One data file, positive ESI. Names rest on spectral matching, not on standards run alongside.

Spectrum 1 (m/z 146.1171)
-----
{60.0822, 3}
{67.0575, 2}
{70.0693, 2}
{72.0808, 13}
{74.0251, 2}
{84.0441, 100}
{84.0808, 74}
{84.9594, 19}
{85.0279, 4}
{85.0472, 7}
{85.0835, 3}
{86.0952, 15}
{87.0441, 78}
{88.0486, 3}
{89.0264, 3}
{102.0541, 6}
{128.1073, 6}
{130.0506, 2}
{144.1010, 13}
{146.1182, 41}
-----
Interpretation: Composition C7H16NO2+; not identified further. Retention 16 s.
Peak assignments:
  72.0808: C4H10N+
  84.0441: C4H6NO+
  84.0808: C5H10N+
  87.0441: C4H7O2+
  102.0541: C4H8NO2+
  128.1073: C7H14NO+
  146.1182: precursor

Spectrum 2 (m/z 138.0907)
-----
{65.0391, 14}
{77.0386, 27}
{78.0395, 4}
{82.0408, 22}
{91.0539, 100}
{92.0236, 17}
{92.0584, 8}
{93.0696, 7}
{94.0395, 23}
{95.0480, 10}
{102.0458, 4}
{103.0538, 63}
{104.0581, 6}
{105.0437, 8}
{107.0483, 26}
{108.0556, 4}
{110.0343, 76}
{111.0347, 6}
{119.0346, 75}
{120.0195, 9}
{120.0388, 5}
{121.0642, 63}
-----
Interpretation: Composition C8H12NO+; not identified further. Retention 29 s.
Peak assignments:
  65.0391: C5H5+
  77.0386: C6H5+
  91.0539: C7H7+
  93.0696: C7H9+
  95.0480: C6H7O+
  103.0538: C8H7+
  107.0483: C7H7O+
  121.0642: C8H9O+

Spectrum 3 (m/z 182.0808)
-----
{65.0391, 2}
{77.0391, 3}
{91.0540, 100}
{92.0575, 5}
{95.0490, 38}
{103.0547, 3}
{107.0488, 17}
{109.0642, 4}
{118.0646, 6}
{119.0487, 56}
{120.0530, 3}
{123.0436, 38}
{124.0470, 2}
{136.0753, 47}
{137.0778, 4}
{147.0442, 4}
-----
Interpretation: [M+H]+, C9H11NO3, c1cc(O)ccc1CC(N)C(=O)O, Tyrosine [level 2] Stereochemistry is not determined. Retention 33 s.
Peak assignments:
  65.0391: C5H5+
  77.0391: C6H5+ phenyl
  91.0540: C7H7+ benzyl/tropylium
  95.0490: C6H7O+ (*c1ccc(O)cc1)
  103.0547: C8H7+
  107.0488: C7H7O+ hydroxybenzyl
  109.0642: C7H9O+ (*Cc1ccc(O)cc1)
  118.0646: C8H8N+
  119.0487: C8H7O+
  123.0436: C7H7O2+
  136.0753: C8H10NO+ tyrosine immonium
  147.0442: C9H7O2+

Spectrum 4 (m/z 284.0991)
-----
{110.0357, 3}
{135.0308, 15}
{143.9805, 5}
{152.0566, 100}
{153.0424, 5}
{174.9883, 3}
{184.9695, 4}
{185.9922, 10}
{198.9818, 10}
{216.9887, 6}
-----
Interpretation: C10H14N5O5+; most likely C10H13N5O5 as [M+H]+. No structure assigned. Retention 42 s.
Candidates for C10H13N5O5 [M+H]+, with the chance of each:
  Guanosine, Nc1nc2c(ncn2C2OC(CO)C(O)C2O)c(=O)[nH]1: 42%
  none of these: 58%
Peak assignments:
  135.0308: C7H5NO2+•
  152.0566: C5H6N5O+

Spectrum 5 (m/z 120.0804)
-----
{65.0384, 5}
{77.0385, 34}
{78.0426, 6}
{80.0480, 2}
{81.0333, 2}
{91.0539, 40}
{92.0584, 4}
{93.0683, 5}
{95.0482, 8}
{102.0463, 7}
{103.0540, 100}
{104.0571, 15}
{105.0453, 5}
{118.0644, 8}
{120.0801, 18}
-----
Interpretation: Composition C8H10N+; not identified further. Retention 68 s.
Peak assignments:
  65.0384: C5H5+
  77.0385: C6H5+
  91.0539: C7H7+
  103.0540: C8H7+
  120.0801: precursor

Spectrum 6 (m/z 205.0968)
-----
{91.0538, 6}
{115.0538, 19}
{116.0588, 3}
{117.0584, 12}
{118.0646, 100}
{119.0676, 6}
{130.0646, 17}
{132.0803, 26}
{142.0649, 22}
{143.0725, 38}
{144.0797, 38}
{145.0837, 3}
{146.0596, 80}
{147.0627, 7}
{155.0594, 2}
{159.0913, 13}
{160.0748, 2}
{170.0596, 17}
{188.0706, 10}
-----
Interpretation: [M+H]+ of Tryptophan (C11H12N2O2); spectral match. NC(Cc1c[nH]c2ccccc12)C(=O)O. Retention 171 s.
Peak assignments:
  91.0538: C7H7+
  115.0538: C9H7+
  118.0646: C8H8N+ (*c1c[nH]c2ccccc12)
  130.0646: C9H8N+ indolylmethyl (quinolinium)
  132.0803: C9H10N+ (*Cc1c[nH]c2ccccc12)
  142.0649: C10H8N+
  143.0725: C10H9N+•
  144.0797: C10H10N+
  146.0596: C9H8NO+
  159.0913: C10H11N2+ tryptophan immonium
  170.0596: C11H8NO+
  188.0706: C11H10NO2+

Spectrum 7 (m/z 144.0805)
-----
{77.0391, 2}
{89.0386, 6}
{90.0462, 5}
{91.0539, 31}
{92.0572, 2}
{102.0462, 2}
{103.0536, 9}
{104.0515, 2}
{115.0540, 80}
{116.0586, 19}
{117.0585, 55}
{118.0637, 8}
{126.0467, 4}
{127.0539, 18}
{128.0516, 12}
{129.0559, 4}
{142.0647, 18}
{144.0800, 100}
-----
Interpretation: Composition C10H10N+; not identified further. Retention 182 s.
Peak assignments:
  89.0386: C7H5+
  91.0539: C7H7+
  103.0536: C8H7+
  115.0540: C9H7+
  127.0539: C10H7+
  144.0800: precursor

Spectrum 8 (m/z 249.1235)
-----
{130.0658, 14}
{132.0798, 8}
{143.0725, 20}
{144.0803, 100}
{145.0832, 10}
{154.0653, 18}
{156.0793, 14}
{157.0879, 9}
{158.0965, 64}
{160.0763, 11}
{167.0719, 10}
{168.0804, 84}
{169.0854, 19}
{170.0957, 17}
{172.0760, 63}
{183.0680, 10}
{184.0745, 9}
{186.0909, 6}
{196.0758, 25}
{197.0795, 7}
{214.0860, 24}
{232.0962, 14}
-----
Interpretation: C13H17N2O3+; most likely C13H16N2O3 as [M+H]+. No structure assigned. Retention 185 s.
Candidates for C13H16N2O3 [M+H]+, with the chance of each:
  2-amino-3-[2-(2-hydroxyethyl)-1H-indol-3-yl]propanoic acid, NC(Cc1c(CCO)[nH]c2ccccc12)C(=O)O: 26%
  NC(CC12COCC1Nc1ccccc12)C(=O)O: 6%
  NC(CC12CCOC1Nc1ccccc12)C(=O)O: 4%
  NC(CC12OCCC1Nc1ccccc12)C(=O)O: 4%
  none of these: 60%
Peak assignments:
  132.0798: C9H10N+
  143.0725: C10H9N+•
  144.0803: C10H10N+
  154.0653: C11H8N+
  158.0965: C11H12N+
  167.0719: C12H9N+•
  168.0804: C12H10N+
  170.0957: C12H12N+
  172.0760: C11H10NO+
  184.0745: C12H10NO+
  186.0909: C12H12NO+
  196.0758: C13H10NO+
  214.0860: C13H12NO2+
  232.0962: C13H14NO3+

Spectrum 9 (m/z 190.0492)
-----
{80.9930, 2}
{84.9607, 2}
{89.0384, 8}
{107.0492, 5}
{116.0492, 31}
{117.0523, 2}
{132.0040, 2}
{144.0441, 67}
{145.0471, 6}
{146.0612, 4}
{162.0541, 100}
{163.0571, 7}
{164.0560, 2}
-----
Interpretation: C10H7NO3, [M+H]+: Kynurenic acid or an isomer (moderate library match). O=C(O)c1cc(O)c2ccccc2n1 The spectrum does not separate it from 1-oxo-1,2-dihydroisoquinoline-3-carboxylic acid (O=C(O)c1cc2ccccc2c(=O)[nH]1). Retention 190 s.
Peak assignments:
  89.0384: C7H5+
  116.0492: C8H6N+
  144.0441: C9H6NO+
  162.0541: C9H8NO2+

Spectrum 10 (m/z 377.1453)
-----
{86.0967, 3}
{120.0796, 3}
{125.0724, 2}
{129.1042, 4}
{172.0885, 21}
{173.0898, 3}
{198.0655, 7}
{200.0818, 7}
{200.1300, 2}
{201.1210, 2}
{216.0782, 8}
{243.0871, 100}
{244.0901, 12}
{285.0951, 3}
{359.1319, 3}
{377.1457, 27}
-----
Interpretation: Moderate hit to Riboflavin, Cc1cc2nc3c(=O)[nH]c(=O)nc-3n(CC(O)C(O)C(O)CO)c2cc1C; C17H20N4O6 as [M+H]+. The formula is firmer than the structure. Retention 210 s.
Peak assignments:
  172.0885: C12H12O+•
  198.0655: C11H8N3O+
  200.0818: C11H10N3O+
  243.0871: C12H11N4O2+
  377.1457: precursor

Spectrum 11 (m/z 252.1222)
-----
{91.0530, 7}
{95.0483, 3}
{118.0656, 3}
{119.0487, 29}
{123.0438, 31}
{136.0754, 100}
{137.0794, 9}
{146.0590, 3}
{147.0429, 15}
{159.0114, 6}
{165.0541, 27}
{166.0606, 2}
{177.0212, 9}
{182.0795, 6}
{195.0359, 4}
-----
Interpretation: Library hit: Tyr-C4:0; C13H17NO4; [M+H]+; CCCC(=O)NC(Cc1ccc(O)cc1)C(=O)O. Retention 218 s.
Peak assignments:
  91.0530: C7H7+ benzyl/tropylium
  95.0483: C6H7O+ (*c1ccc(O)cc1)
  118.0656: C8H8N+
  119.0487: C8H7O+
  123.0438: C7H7O2+
  136.0754: C8H10NO+ tyrosine immonium
  147.0429: C9H7O2+
  165.0541: C9H9O3+ (*C(Cc1ccc(O)cc1)C(=O)O)

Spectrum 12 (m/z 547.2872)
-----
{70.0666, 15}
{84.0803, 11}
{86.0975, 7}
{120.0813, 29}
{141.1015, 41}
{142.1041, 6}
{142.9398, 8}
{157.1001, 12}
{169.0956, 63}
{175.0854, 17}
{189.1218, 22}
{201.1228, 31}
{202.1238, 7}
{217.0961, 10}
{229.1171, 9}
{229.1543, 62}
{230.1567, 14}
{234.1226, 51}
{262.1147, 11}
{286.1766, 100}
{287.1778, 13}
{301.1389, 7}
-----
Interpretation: C26H39N6O7+; most likely C26H38N6O7 as [M+H]+. No structure assigned. Retention 229 s.
Candidates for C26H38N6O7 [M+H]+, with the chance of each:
  CC(NC(=O)C1CCCN1C(=O)C(Cc1ccccc1)NC(=O)C(N)CC(N)=O)C(=O)NC(C(=O)O)C(C)C (in silico): 19%
  none of these: 81%
Peak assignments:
  84.0803: C5H10N+
  120.0813: C8H10N+
  141.1015: C7H13N2O+
  157.1001: C12H13+
  169.0956: C6H11N5O+•
  175.0854: C10H11N2O+
  201.1228: C9H17N2O3+
  217.0961: C12H13N2O2+
  229.1171: C10H17N2O4+
  229.1543: C11H21N2O3+
  234.1226: C12H16N3O2+
  262.1147: C8H16N5O5+

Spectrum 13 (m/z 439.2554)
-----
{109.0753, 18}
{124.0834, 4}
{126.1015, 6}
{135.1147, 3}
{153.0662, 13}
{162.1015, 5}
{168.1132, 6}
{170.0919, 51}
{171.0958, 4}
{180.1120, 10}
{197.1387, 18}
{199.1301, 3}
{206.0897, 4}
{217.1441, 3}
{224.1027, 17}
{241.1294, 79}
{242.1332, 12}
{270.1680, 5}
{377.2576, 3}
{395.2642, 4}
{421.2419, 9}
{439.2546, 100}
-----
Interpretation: C21H35N4O6+; most likely C21H34N4O6 as [M+H]+. No structure assigned. Retention 233 s.
Peak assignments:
  109.0753: C6H9N2+
  126.1015: C6H12N3+
  153.0662: C7H9N2O2+
  162.1015: C9H12N3+
  168.1132: C8H14N3O+
  170.0919: C7H12N3O2+
  180.1120: C9H14N3O+
  197.1387: C9H17N4O+
  224.1027: C10H14N3O3+
  241.1294: C10H17N4O3+
  395.2642: C20H35N4O4+
  421.2419: C21H33N4O5+
  439.2546: precursor

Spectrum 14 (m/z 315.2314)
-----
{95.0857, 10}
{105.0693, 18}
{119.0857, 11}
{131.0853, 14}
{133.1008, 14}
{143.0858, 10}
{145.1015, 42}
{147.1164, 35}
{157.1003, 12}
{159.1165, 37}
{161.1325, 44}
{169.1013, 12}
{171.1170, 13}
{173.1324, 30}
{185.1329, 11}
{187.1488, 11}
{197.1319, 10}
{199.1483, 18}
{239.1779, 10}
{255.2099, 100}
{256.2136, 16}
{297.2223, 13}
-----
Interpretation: Composition C21H31O2+; not identified further. Retention 249 s.
Peak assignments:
  95.0857: C7H11+
  105.0693: C8H9+
  119.0857: C9H11+
  131.0853: C10H11+
  133.1008: C10H13+
  143.0858: C11H11+
  145.1015: C11H13+
  147.1164: C11H15+
  157.1003: C12H13+
  159.1165: C12H15+
  161.1325: C12H17+
  169.1013: C13H13+
  171.1170: C13H15+
  173.1324: C13H17+
  185.1329: C14H17+
  197.1319: C15H17+
  199.1483: C15H19+
  239.1779: C18H23+
  255.2099: C19H27+

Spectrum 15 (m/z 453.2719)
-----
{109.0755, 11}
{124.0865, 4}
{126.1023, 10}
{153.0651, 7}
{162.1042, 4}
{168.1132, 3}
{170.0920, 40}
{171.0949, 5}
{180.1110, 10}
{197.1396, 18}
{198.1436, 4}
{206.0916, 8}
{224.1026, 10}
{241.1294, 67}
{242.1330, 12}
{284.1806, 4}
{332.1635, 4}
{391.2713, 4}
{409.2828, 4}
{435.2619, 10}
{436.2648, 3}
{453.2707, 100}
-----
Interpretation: C22H37N4O6+; most likely C22H36N4O6 as [M+H]+. No structure assigned. Retention 249 s.
Candidates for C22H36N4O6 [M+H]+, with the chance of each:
  Cn1cncc1CC(NC(=O)CCNC(=O)CCCCCCCCCCC(=O)O)C(=O)O (in silico): 22%
  none of these: 78%
Peak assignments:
  109.0755: C6H9N2+
  124.0865: C6H10N3+
  126.1023: C6H12N3+
  153.0651: C7H9N2O2+
  168.1132: C8H14N3O+
  170.0920: C7H12N3O2+
  197.1396: C9H17N4O+
  206.0916: C10H12N3O2+
  224.1026: C10H14N3O3+
  241.1294: C10H17N4O3+
  284.1806: C10H26N3O6+
  391.2713: C21H35N4O3+
  453.2707: precursor

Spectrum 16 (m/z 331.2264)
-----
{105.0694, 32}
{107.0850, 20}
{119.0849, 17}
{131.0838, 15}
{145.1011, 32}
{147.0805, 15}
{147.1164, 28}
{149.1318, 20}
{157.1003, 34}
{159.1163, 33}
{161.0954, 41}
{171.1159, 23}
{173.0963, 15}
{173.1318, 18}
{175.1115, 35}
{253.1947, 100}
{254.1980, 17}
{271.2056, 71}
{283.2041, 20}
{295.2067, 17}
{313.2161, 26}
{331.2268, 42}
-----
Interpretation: Composition C21H31O3+; not identified further. Retention 254 s.
Peak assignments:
  105.0694: C8H9+
  107.0850: C8H11+
  119.0849: C9H11+
  145.1011: C11H13+
  147.0805: C10H11O+
  147.1164: C11H15+
  149.1318: C11H17+
  157.1003: C12H13+
  159.1163: C12H15+
  161.0954: C11H13O+
  171.1159: C13H15+
  173.0963: C12H13O+
  173.1318: C13H17+
  175.1115: C12H15O+
  253.1947: C19H25+
  271.2056: C19H27O+
  283.2041: C20H27O+
  313.2161: C21H29O2+
  331.2268: precursor

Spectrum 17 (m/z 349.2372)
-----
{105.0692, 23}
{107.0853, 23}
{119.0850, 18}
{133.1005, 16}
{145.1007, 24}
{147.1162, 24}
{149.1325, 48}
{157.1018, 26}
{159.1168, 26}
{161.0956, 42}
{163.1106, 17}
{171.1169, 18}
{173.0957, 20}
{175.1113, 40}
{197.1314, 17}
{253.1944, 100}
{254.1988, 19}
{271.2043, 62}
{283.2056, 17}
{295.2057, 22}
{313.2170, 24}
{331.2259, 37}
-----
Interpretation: Composition C21H33O4+; not identified further. Retention 256 s.
Peak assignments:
  105.0692: C8H9+
  107.0853: C8H11+
  119.0850: C9H11+
  133.1005: C10H13+
  145.1007: C11H13+
  147.1162: C11H15+
  149.1325: C11H17+
  159.1168: C12H15+
  161.0956: C11H13O+
  163.1106: C11H15O+
  171.1169: C13H15+
  173.0957: C12H13O+
  175.1113: C12H15O+
  253.1944: C19H25+
  271.2043: C19H27O+
  283.2056: C20H27O+
  295.2057: C21H27O+
  313.2170: C21H29O2+
  331.2259: C21H31O3+

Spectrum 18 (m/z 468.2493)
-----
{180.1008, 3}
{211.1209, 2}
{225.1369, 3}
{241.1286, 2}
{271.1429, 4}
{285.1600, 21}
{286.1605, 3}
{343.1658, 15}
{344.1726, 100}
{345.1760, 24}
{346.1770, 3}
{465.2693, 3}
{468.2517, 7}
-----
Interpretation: Composition C26H34N3O5+; not identified further. May be an in-source fragment. Retention 259 s.
Peak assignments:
  285.1600: C17H21N2O2+
  343.1658: C19H23N2O4+
  344.1726: C19H24N2O4+•
  468.2517: precursor

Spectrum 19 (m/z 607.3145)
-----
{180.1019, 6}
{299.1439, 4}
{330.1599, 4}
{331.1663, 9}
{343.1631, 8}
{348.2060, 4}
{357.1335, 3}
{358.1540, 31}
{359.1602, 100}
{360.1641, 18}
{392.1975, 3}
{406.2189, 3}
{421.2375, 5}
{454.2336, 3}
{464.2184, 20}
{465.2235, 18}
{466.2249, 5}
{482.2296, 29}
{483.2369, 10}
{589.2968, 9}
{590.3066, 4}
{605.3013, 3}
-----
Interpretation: C33H43N4O7+; most likely C33H42N4O7 as [M+H]+. No structure assigned. Retention 261 s.
Peak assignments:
  180.1019: C10H14NO2+
  343.1631: C19H23N2O4+
  348.2060: C22H26N3O+
  358.1540: C22H20N3O2+
  359.1602: C19H23N2O5+
  421.2375: C27H33O4+
  483.2369: C28H35O7+

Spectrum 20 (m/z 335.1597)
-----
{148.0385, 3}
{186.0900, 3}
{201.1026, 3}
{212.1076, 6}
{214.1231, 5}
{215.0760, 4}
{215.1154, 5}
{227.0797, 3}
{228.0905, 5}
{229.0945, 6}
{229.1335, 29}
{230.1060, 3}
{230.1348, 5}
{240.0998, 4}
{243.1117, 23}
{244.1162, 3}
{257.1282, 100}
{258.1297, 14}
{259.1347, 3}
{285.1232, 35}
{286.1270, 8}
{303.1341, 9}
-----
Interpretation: C17H23N2O5+; most likely C17H22N2O5 as [M+H]+. No structure assigned. Retention 262 s.
Peak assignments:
  214.1231: C14H16NO+
  229.1335: C14H17N2O+
  243.1117: C14H15N2O2+
  257.1282: C15H17N2O2+
  285.1232: C16H17N2O3+
  303.1341: C16H19N2O4+

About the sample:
Species: Acinonyx jubatus
Mass spectrometer: maXis
Time: DAY 2
Treatment: diet change to new meat diet
Method: C18 positive ESI maXis
Health: healthy
Material: feces
Title: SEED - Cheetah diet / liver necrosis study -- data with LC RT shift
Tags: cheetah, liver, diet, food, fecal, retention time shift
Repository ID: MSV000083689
